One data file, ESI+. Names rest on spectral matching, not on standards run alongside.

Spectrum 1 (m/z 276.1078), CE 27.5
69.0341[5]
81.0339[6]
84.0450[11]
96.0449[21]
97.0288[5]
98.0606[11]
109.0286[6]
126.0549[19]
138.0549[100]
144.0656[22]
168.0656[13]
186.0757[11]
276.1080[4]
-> Composition C11H18NO7+; not identified further. Confidence 1.00.
Annotated peaks: 276.1080: precursor; 186.0757: C8H12NO4+; 168.0656: C8H10NO3+; 144.0656: C6H10NO3+; 138.0549: C7H8NO2+; 126.0549: C6H8NO2+; 109.0286: C6H5O2+; 98.0606: C5H8NO+; 97.0288: C5H5O2+; 96.0449: C5H6NO+; 84.0450: C4H6NO+; 81.0339: C5H5O+; 69.0341: C4H5O+

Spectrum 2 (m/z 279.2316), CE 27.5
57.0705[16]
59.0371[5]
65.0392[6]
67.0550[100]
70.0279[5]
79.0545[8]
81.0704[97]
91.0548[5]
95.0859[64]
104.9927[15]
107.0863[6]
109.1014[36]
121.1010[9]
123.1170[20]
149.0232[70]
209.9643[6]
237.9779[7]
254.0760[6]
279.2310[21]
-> Composition C18H31O2+; not identified further. Confidence 1.00.
Annotated peaks: 279.2310: precursor; 123.1170: C9H15+; 121.1010: C9H13+; 109.1014: C8H13+; 107.0863: C8H11+; 95.0859: C7H11+; 91.0548: C7H7+; 81.0704: C6H9+; 79.0545: C6H7+; 67.0550: C5H7+; 65.0392: C5H5+; 57.0705: C4H9+

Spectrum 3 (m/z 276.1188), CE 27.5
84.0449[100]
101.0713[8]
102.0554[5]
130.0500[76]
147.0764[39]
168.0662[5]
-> Level 2: gamma-Glutamylglutamine | C10H17N3O6 | [M+H]+ | NC(=O)CCC(NC(=O)CCC(N)C(=O)O)C(=O)O Could also be Glu-Gln (NC(=O)CCC(NC(=O)C(N)CCC(=O)O)C(=O)O).
Annotated peaks: 168.0662: C8H10NO3+; 147.0764: C5H11N2O3+; 130.0500: C5H8NO3+; 101.0713: C4H9N2O+; 84.0449: C4H6NO+

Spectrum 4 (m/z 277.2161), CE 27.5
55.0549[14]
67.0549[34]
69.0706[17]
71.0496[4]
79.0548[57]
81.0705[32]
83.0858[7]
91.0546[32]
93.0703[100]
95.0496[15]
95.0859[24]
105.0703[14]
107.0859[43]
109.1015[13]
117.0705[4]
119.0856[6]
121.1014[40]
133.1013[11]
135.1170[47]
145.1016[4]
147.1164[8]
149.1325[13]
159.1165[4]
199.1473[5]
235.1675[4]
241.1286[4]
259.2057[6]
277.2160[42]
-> Composition C18H29O2+; not identified further. Likely class: Fatty Acyls. Confidence 1.00.
Annotated peaks: 277.2160: precursor; 259.2057: C18H27O+; 149.1325: C11H17+; 147.1164: C11H15+; 145.1016: C11H13+; 135.1170: C10H15+; 133.1013: C10H13+; 121.1014: C9H13+; 119.0856: C9H11+; 109.1015: C8H13+; 107.0859: C8H11+; 105.0703: C8H9+; 95.0859: C7H11+; 95.0496: C6H7O+; 93.0703: C7H9+; 91.0546: C7H7+; 83.0858: C6H11+; 81.0705: C6H9+; 79.0548: C6H7+; 69.0706: C5H9+; 67.0549: C5H7+; 55.0549: C4H7+

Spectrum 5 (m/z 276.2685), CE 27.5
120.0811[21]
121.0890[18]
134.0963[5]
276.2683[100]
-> Composition C19H34N+; not identified further. Confidence 0.99.
Annotated peaks: 276.2683: precursor; 134.0963: C9H12N+; 121.0890: C8H11N+•; 120.0811: C8H10N+

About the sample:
Species named by the depositors: Physcomitrium patens
Instrument: Q Exactive
Data set: Reference metabolome of Physcomitrium patens, several tissues, redundant spectra removed
